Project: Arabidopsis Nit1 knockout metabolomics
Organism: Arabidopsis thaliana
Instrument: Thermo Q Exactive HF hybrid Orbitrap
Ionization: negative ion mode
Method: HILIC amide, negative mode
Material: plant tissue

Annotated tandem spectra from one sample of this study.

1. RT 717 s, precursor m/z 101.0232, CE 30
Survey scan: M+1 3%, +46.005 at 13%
> 59.013;234 <C2H3O2- loss of C2H2O>
> 71.013;165 <C3H3O2- loss of CH2O>
> 73.028;999 <C3H5O2- loss of CO>
> 101.024;617 <C4H5O3- (precursor)>
Annotation: Ion formula C4H5O3-; adduct and structure open.

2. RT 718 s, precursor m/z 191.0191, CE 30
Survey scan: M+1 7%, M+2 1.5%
> 57.033;50 <C3H5O->
> 58.958;25
> 85.028;237 <C4H5O2->
> 87.008;382 <C3H3O3->
> 102.948;276
> 111.008;999 <C5H3O3- loss of CH4O4>
> 129.018;79 <C5H5O4- loss of CH2O3>
> 144.865;29
> 146.938;88
> 191.019;180 <C6H7O7- (precursor)>
Annotation: Neutral formula C6H8O7 ([M-H]-); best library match Citric acid, SMILES O=C(O)CC(O)(CC(=O)O)C(=O)O.

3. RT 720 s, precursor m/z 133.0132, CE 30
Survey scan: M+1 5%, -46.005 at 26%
> 71.013;598 <C3H3O2- loss of CH2O3>
> 102.110;75
> 115.003;999 <C4H3O4- loss of H2O>
> 133.014;323 <C4H5O5- (precursor)>
Annotation: Ion formula C4H5O5-; adduct and structure open.

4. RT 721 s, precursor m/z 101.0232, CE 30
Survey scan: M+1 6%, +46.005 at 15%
> 59.012;345 <C2H3O2- loss of C2H2O>
> 73.028;999 <C3H5O2- loss of CO>
> 101.023;334 <C4H5O3- (precursor)>
Annotation: Ion formula C4H5O3-; adduct and structure open.

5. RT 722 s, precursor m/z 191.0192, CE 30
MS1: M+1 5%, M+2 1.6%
> 57.033;42 <C3H5O->
> 85.028;238 <C4H5O2->
> 87.008;389 <C3H3O3->
> 102.948;232
> 111.008;999 <C5H3O3- loss of CH4O4>
> 129.018;73 <C5H5O4- loss of CH2O3>
> 144.865;25
> 146.938;69
> 191.019;194 <C6H7O7- (precursor)>
Annotation: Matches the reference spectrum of Citric acid. Formula C6H8O7, ion [M-H]-, structure O=C(O)CC(O)(CC(=O)O)C(=O)O.

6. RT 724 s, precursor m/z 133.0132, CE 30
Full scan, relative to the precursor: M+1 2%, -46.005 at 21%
> 71.013;657 <C3H3O2- loss of CH2O3>
> 72.992;133 <C2HO3- loss of C2H4O2>
> 89.023;101 <C3H5O3- loss of CO2>
> 115.003;999 <C4H3O4- loss of H2O>
> 133.014;321 <C4H5O5- (precursor)>
Annotation: Ion formula C4H5O5-; adduct and structure open.

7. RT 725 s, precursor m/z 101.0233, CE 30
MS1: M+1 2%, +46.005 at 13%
> 59.013;972 <C2H3O2- loss of C2H2O>
> 73.028;999 <C3H5O2- loss of CO>
> 101.023;715 <C4H5O3- (precursor)>
Annotation: Ion formula C4H5O3-; adduct and structure open.

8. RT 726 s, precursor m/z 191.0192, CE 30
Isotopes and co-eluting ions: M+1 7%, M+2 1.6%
> 57.033;41 <C3H5O->
> 85.028;250 <C4H5O2->
> 87.008;405 <C3H3O3->
> 102.948;228
> 111.008;999 <C5H3O3- loss of CH4O4>
> 129.018;82 <C5H5O4- loss of CH2O3>
> 144.865;25
> 146.938;61
> 173.009;21 <C6H5O6- loss of H2O>
> 191.019;181 <C6H7O7- (precursor)>
Annotation: Putatively Citric acid (C6H8O7, [M-H]-): C(O)(CC(=O)O)(CC(=O)O)C(=O)O

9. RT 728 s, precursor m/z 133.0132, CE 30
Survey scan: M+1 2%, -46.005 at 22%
> 53.967;77
> 71.013;572 <C3H3O2- loss of CH2O3>
> 89.023;91 <C3H5O3- loss of CO2>
> 115.003;999 <C4H3O4- loss of H2O>
> 133.013;355 <C4H5O5- (precursor)>
Annotation: Ion formula C4H5O5-; adduct and structure open.

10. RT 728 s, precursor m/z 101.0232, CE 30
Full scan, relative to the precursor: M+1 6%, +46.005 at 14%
> 59.013;623 <C2H3O2- loss of C2H2O>
> 73.028;999 <C3H5O2- loss of CO>
> 101.023;673 <C4H5O3- (precursor)>
Annotation: Ion formula C4H5O3-; adduct and structure open.

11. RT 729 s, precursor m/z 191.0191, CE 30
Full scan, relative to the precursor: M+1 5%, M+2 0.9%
> 57.033;38 <C3H5O->
> 58.958;20
> 85.028;225 <C4H5O2->
> 87.008;344 <C3H3O3->
> 102.948;206
> 111.008;999 <C5H3O3- loss of CH4O4>
> 129.018;71 <C5H5O4- loss of CH2O3>
> 144.864;20
> 146.938;66
> 191.019;166 <C6H7O7- (precursor)>
Annotation: Level 2: Citric acid | C6H8O7 | [M-H]- | OC(=O)CC(O)(CC(=O)O)C(=O)O

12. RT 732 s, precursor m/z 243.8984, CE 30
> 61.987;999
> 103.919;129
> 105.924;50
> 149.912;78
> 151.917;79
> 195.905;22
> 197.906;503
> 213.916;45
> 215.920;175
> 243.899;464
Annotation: Not annotated.

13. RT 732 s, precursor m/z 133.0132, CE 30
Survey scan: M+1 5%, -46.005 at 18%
> 71.013;685 <C3H3O2- loss of CH2O3>
> 84.015;69
> 115.003;999 <C4H3O4- loss of H2O>
> 133.014;146 <C4H5O5- (precursor)>
Annotation: Ion formula C4H5O5-; adduct and structure open.

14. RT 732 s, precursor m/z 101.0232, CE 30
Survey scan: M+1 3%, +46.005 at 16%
> 59.013;409 <C2H3O2- loss of C2H2O>
> 71.012;202 <C3H3O2- loss of CH2O>
> 73.028;999 <C3H5O2- loss of CO>
> 74.030;183
> 101.023;414 <C4H5O3- (precursor)>
Annotation: Ion formula C4H5O3-; adduct and structure open.

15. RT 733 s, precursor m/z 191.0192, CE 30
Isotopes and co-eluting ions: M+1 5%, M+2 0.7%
> 57.033;43 <C3H5O->
> 85.028;237 <C4H5O2->
> 87.008;374 <C3H3O3->
> 102.948;213
> 111.008;999 <C5H3O3- loss of CH4O4>
> 129.018;76 <C5H5O4- loss of CH2O3>
> 144.865;29
> 146.938;59
> 173.008;23 <C6H5O6- loss of H2O>
> 191.019;174 <C6H7O7- (precursor)>
Annotation: [M-H]- of Citric acid (C6H8O7); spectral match. O=C(O)CC(O)(CC(=O)O)C(=O)O

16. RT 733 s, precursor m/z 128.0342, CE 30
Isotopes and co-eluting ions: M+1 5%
> 56.087;17
> 82.029;24 <C4H4NO- loss of CH2O2>
> 99.031;17
> 128.034;999 <C5H6NO3- (precursor)>
Annotation: Ion formula C5H6NO3-; adduct and structure open.

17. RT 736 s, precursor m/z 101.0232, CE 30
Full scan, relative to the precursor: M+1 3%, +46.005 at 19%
> 59.012;347 <C2H3O2- loss of C2H2O>
> 71.012;166 <C3H3O2- loss of CH2O>
> 73.028;999 <C3H5O2- loss of CO>
> 101.023;324 <C4H5O3- (precursor)>
Annotation: Ion formula C4H5O3-; adduct and structure open.

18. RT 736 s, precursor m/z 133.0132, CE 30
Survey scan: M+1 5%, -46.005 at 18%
> 71.012;603 <C3H3O2- loss of CH2O3>
> 85.930;70
> 87.023;73
> 89.023;85 <C3H5O3- loss of CO2>
> 104.858;72
> 115.003;999 <C4H3O4- loss of H2O>
> 133.013;144 <C4H5O5- (precursor)>
Annotation: Ion formula C4H5O5-; adduct and structure open.

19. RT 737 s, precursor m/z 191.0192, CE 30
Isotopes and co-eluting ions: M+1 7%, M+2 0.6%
> 57.033;39 <C3H5O->
> 58.958;21
> 85.028;261 <C4H5O2->
> 87.008;364 <C3H3O3->
> 102.948;215
> 111.008;999 <C5H3O3- loss of CH4O4>
> 129.018;83 <C5H5O4- loss of CH2O3>
> 144.864;22
> 146.938;57
> 191.019;177 <C6H7O7- (precursor)>
Annotation: Neutral formula C6H8O7 ([M-H]-); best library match Citric acid, SMILES O=C(O)CC(O)(CC(=O)O)C(=O)O.

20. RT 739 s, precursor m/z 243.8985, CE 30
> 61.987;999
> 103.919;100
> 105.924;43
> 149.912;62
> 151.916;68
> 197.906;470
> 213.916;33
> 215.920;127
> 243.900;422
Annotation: No confident match or formula.

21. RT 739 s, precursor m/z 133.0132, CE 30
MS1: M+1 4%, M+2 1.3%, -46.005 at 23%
> 63.939;69
> 71.013;656 <C3H3O2- loss of CH2O3>
> 72.992;94 <C2HO3- loss of C2H4O2>
> 84.025;73
> 89.023;70 <C3H5O3- loss of CO2>
> 115.002;999 <C4H3O4- loss of H2O>
> 133.014;371 <C4H5O5- (precursor)>
Annotation: Ion formula C4H5O5-; adduct and structure open.

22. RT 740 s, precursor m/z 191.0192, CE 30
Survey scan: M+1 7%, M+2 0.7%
> 57.033;43 <C3H5O->
> 85.028;250 <C4H5O2->
> 87.008;388 <C3H3O3->
> 102.948;191
> 111.008;999 <C5H3O3- loss of CH4O4>
> 129.018;71 <C5H5O4- loss of CH2O3>
> 144.865;31
> 146.938;46
> 173.008;26 <C6H5O6- loss of H2O>
> 191.019;174 <C6H7O7- (precursor)>
Annotation: C6H8O7, seen as [M-H]-. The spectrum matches Citric acid, O=C(O)CC(O)(CC(=O)O)C(=O)O (MSI level 2). A positional isomer or stereoisomer could give the same spectrum.

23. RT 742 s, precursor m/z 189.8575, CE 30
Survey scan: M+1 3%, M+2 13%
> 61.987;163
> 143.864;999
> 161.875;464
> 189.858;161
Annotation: Unassigned.

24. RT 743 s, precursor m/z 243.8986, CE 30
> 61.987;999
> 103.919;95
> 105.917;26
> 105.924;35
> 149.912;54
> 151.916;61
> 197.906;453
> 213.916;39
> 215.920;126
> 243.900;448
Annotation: No annotation.

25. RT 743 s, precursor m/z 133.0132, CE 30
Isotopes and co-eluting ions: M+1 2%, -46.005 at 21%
> 71.012;579 <C3H3O2- loss of CH2O3>
> 115.003;999 <C4H3O4- loss of H2O>
> 133.014;364 <C4H5O5- (precursor)>
Annotation: Ion formula C4H5O5-; adduct and structure open.

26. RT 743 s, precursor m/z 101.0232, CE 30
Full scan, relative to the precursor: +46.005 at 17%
> 59.012;444 <C2H3O2- loss of C2H2O>
> 73.028;999 <C3H5O2- loss of CO>
> 101.023;370 <C4H5O3- (precursor)>
Annotation: Ion formula C4H5O3-; adduct and structure open.

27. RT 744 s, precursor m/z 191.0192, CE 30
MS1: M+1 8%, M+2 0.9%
> 57.033;43 <C3H5O->
> 85.028;233 <C4H5O2->
> 87.008;363 <C3H3O3->
> 102.948;179
> 111.008;999 <C5H3O3- loss of CH4O4>
> 129.018;72 <C5H5O4- loss of CH2O3>
> 146.938;58
> 173.009;21 <C6H5O6- loss of H2O>
> 191.019;168 <C6H7O7- (precursor)>
Annotation: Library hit: Citric acid; C6H8O7; [M-H]-; C(O)(CC(=O)O)(CC(=O)O)C(=O)O.

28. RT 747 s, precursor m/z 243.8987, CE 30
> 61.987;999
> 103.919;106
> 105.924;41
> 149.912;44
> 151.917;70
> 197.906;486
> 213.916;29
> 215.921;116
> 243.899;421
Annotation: No annotation.

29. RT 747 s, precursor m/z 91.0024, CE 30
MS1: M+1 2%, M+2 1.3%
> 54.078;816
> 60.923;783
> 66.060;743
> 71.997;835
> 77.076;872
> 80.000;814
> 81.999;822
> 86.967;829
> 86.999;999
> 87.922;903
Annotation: Not annotated.

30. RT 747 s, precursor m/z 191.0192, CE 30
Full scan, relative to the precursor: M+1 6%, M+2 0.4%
> 57.033;38 <C3H5O->
> 85.028;258 <C4H5O2->
> 87.008;362 <C3H3O3->
> 102.948;157
> 111.008;999 <C5H3O3- loss of CH4O4>
> 129.018;78 <C5H5O4- loss of CH2O3>
> 144.865;26
> 146.938;44
> 173.009;22 <C6H5O6- loss of H2O>
> 191.019;196 <C6H7O7- (precursor)>
Annotation: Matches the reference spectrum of Citric acid. Formula C6H8O7, ion [M-H]-, structure O=C(O)CC(O)(CC(=O)O)C(=O)O.

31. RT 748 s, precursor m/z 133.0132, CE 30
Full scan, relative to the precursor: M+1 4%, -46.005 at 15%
> 54.985;61
> 71.013;543 <C3H3O2- loss of CH2O3>
> 72.992;121 <C2HO3- loss of C2H4O2>
> 112.002;70
> 115.002;999 <C4H3O4- loss of H2O>
> 133.013;309 <C4H5O5- (precursor)>
Annotation: Ion formula C4H5O5-; adduct and structure open.

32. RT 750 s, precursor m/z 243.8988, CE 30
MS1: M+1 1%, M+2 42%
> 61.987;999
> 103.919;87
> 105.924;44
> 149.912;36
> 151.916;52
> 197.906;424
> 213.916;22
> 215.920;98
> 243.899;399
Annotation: No confident match or formula.

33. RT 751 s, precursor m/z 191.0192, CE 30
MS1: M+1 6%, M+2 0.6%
> 57.033;31 <C3H5O->
> 85.028;245 <C4H5O2->
> 87.008;340 <C3H3O3->
> 102.948;165
> 111.008;999 <C5H3O3- loss of CH4O4>
> 129.018;71 <C5H5O4- loss of CH2O3>
> 144.865;26
> 146.938;46
> 191.019;180 <C6H7O7- (precursor)>
Annotation: Citric acid, C6H8O7, [M-H]-, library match (level 2). SMILES O=C(O)CC(O)(CC(=O)O)C(=O)O

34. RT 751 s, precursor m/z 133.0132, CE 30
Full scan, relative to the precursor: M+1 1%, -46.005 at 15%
> 71.013;532 <C3H3O2- loss of CH2O3>
> 72.992;83 <C2HO3- loss of C2H4O2>
> 115.003;999 <C4H3O4- loss of H2O>
> 133.013;362 <C4H5O5- (precursor)>
Annotation: Ion formula C4H5O5-; adduct and structure open.

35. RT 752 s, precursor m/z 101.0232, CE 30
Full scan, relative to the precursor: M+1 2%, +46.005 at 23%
> 59.013;326 <C2H3O2- loss of C2H2O>
> 73.028;999 <C3H5O2- loss of CO>
> 75.952;160
> 101.023;592 <C4H5O3- (precursor)>
Annotation: Ion formula C4H5O3-; adduct and structure open.

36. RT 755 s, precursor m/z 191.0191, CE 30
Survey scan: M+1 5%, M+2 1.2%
> 57.033;36 <C3H5O->
> 85.028;240 <C4H5O2->
> 87.008;381 <C3H3O3->
> 102.948;146
> 111.008;999 <C5H3O3- loss of CH4O4>
> 129.018;83 <C5H5O4- loss of CH2O3>
> 144.865;25
> 146.938;38
> 191.019;169 <C6H7O7- (precursor)>
Annotation: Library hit: Citric acid; C6H8O7; [M-H]-; O=C(O)CC(O)(CC(=O)O)C(=O)O.

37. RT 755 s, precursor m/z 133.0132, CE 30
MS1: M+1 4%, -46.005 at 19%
> 71.013;480 <C3H3O2- loss of CH2O3>
> 115.003;999 <C4H3O4- loss of H2O>
> 133.013;270 <C4H5O5- (precursor)>
Annotation: Ion formula C4H5O5-; adduct and structure open.

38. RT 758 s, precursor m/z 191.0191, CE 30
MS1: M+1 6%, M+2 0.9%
> 57.033;42 <C3H5O->
> 85.028;256 <C4H5O2->
> 87.008;370 <C3H3O3->
> 102.948;141
> 111.008;999 <C5H3O3- loss of CH4O4>
> 129.018;69 <C5H5O4- loss of CH2O3>
> 144.864;27
> 146.938;39
> 173.008;27 <C6H5O6- loss of H2O>
> 191.019;161 <C6H7O7- (precursor)>
Annotation: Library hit: Citric acid; C6H8O7; [M-H]-; O=C(O)CC(O)(CC(=O)O)C(=O)O.
